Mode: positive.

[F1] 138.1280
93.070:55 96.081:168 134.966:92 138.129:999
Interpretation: Likely formula C9H15N ([M+H]+, ion C9H16N+). (p = 0.98). Retention 6.5 min.
Peak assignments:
93.070: C7H9+
96.081: C6H10N+
138.129: C9H16N+ precursor
Candidates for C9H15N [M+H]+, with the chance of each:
Triallylamine, C=CCN(CC=C)CC=C (41%)
2-ethenyl-2-prop-2-enylpyrrolidine, C=CCC1(C=C)CCCN1 (4%)
not listed (55%)

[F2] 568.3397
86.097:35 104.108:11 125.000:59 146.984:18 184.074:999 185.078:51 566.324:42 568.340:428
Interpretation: Composition C30H51NO7P+; not identified further. Class: Glycerophospholipids. (p = 0.99). Retention 7.9 min.
Peak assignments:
125.000: C2H6O4P+
184.074: C5H15NO4P+
568.340: C30H51NO7P+ precursor

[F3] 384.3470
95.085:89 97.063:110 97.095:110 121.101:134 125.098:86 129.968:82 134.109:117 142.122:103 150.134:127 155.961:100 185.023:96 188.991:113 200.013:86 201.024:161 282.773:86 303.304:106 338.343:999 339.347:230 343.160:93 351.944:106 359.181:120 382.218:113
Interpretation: Composition C23H46NO3+; not identified further. (p = 0.95). Retention 10.8 min.
Peak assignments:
95.085: C7H11+
121.101: C9H13+
134.109: C10H14+•
142.122: C8H16NO+
303.304: C22H39+
338.343: C22H44NO+

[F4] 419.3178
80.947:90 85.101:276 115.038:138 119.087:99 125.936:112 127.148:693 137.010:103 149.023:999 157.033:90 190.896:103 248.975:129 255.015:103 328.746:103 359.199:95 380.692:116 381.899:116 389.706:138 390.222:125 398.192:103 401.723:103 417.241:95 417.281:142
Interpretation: Composition C26H43O4+; not identified further. (p = 0.97). Retention 12.3 min.
Peak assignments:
85.101: C6H13+
115.038: C5H7O3+
127.148: C9H19+
149.023: C8H5O3+
Candidates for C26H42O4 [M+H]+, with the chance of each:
Diisononyl phthalate, CC(C)CCCCCCOC(=O)c1ccccc1C(=O)OCCCCCCC(C)C (11%)
Bis(3,5,5-trimethylhexyl) phthalate, CC(CCOC(=O)c1ccccc1C(=O)OCCC(C)CC(C)(C)C)CC(C)(C)C (3%)
not listed (86%)

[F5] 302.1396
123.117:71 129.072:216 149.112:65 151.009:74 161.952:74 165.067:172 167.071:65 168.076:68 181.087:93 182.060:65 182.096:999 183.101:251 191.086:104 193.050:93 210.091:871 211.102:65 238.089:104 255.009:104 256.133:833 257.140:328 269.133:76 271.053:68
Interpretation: Tentative composition C17H20NO4+. (p = 0.78). Retention 5.9 min.
Peak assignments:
123.117: C9H15+
167.071: C9H11O3+
181.087: C10H13O3+
182.060: C12H8NO+
182.096: C13H12N+
191.086: C15H11+
193.050: C10H9O4+
210.091: C14H12NO+
256.133: C16H18NO2+
257.140: C16H19NO2+•

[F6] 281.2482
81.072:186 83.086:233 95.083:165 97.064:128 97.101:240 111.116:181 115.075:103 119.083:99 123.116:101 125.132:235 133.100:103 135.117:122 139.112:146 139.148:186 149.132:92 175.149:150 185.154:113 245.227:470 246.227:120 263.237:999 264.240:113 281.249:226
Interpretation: Composition C18H33O2+; not identified further. Class: Fatty Acyls. (p = 1.00). Retention 10.2 min.
Peak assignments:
83.086: C6H11+
97.064: C6H9O+
97.101: C7H13+
115.075: C6H11O2+
123.116: C9H15+
125.132: C9H17+
135.117: C10H15+
139.112: C9H15O+
139.148: C10H19+
149.132: C11H17+
185.154: C11H21O2+
245.227: C18H29+
263.237: C18H31O+
281.249: C18H33O2+ precursor

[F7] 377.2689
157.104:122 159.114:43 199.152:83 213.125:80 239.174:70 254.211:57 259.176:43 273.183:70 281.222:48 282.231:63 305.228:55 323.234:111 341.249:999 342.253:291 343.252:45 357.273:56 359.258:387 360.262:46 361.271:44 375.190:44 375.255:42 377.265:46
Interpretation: Composition C23H37O4+; not identified further. (p = 1.00). Retention 6.1 min.
Peak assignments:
305.228: C23H29+
341.249: C23H33O2+
359.258: C23H35O3+
377.265: C23H37O4+ precursor

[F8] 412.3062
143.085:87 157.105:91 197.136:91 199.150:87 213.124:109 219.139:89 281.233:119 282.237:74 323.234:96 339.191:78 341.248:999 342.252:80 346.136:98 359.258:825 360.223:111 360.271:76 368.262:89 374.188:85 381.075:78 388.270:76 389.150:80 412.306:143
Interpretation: Composition C23H42NO5+; not identified further. (p = 0.99). Retention 6.1 min.
Peak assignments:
143.085: C11H11+
219.139: C14H19O2+
341.248: C23H33O2+
359.258: C23H35O3+
412.306: C23H42NO5+ precursor
Candidates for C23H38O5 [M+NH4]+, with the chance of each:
Norcholic acid, CC(CC(=O)O)C1CCC2C3C(O)CC4CC(O)CCC4(C)C3CC(O)C12C (32%)
CC(CCC(=O)O)C1CCC2C1C(O)CC1C2C(O)CC2CC(O)CCC21C (5%)
CC12CCC(O)CC1CC(O)C1C2CC(O)C2(C)C(CCCC(=O)O)CCC12 (4%)
not listed (59%)

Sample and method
Source: Mus musculus
Instrument: maXis
Project: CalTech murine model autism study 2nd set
